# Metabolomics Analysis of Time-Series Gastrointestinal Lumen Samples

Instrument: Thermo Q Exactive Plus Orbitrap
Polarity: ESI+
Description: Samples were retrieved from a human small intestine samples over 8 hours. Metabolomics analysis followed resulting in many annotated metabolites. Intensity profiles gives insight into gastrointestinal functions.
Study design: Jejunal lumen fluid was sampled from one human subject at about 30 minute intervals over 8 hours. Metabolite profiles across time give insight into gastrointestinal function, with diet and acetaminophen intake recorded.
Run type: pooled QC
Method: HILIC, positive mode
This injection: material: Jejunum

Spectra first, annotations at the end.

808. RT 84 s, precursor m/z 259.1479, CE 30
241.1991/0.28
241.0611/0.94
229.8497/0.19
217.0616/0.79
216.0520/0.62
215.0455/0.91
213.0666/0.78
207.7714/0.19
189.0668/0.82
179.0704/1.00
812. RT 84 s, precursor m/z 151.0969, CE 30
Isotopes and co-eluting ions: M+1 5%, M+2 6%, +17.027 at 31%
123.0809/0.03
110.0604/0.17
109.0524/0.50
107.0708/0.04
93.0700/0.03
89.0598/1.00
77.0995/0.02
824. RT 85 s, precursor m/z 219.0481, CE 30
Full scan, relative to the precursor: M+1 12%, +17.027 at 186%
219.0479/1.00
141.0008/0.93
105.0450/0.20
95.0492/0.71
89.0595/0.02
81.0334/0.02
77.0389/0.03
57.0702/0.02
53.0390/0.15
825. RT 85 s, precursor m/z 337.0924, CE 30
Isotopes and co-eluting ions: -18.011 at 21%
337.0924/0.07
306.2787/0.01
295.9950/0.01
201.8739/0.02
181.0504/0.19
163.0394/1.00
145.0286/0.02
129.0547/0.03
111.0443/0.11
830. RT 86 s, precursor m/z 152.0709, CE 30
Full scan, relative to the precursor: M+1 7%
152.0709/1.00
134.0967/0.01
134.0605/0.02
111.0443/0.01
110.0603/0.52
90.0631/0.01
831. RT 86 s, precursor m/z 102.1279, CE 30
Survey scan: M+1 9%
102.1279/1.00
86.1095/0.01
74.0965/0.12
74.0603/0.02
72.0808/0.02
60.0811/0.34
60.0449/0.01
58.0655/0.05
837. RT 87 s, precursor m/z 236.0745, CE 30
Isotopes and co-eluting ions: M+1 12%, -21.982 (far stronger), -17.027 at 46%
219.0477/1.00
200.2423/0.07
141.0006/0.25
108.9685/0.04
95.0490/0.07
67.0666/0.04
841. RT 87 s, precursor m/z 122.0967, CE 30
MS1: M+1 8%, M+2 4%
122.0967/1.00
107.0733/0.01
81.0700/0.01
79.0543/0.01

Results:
808 (259.1479): Unknown.
812 (151.0969): C6H15O4+; most likely C6H14O4 as [M+H]+. No structure assigned.
Candidates for C6H14O4 [M+H]+, with the chance of each: Triethylene glycol, OCCOCCOCCO 44%; other 56%
Fragment ions: 89.0598 = C4H9O2+ (loss of C2H6O2)
824 (219.0481): Ion formula C12H11O2S+; adduct and structure open. Likely class: Benzene and substituted derivatives.
Fragment ions: 53.0390 = C4H5+; 95.0492 = C6H7O+; 141.0008 = C6H5O2S+ (loss of C6H6); 219.0479 = precursor
825 (337.0924): Ion formula C16H17O8+; adduct and structure open.
Fragment ions: 111.0443 = C6H7O2+; 163.0394 = C9H7O3+; 181.0504 = C9H9O4+; 337.0924 = precursor
830 (152.0709): Ion formula C8H10NO2+; adduct and structure open. Possibly formed in the source.
Fragment ions: 110.0603 = C6H8NO+ (loss of C2H2O); 152.0709 = precursor
831 (102.1279): Ion formula C6H16N+; adduct and structure open. Likely class: Organonitrogen compounds.
Fragment ions: 58.0655 = C3H8N+ (loss of C3H8); 60.0811 = C3H10N+ (loss of C3H6); 72.0808 = C4H10N+ (loss of C2H6); 74.0965 = C4H12N+ (loss of C2H4); 102.1279 = precursor
837 (236.0745): Diphenylsulfone, O=S(=O)(c1ccccc1)c1ccccc1; C12H10O2S, [M+NH4]+. No standard was run. Likely class: Benzene and substituted derivatives.
Candidates for C12H10O2S [M+NH4]+, with the chance of each: Diphenylsulfone, O=S(=O)(c1ccccc1)c1ccccc1 95%; other 5%
Fragment ions: 95.0490 = C6H7O+; 141.0006 = C6H5O2S+ from *S(=O)(=O)c1ccccc1; 219.0477 = C12H11O2S+ (loss of NH3)
841 (122.0967): Ion formula C8H12N+; adduct and structure open.
Fragment ions: 79.0543 = C6H7+ (loss of C2H5N); 81.0700 = C6H9+ (loss of C2H3N); 107.0733 = C7H9N+•; 122.0967 = precursor
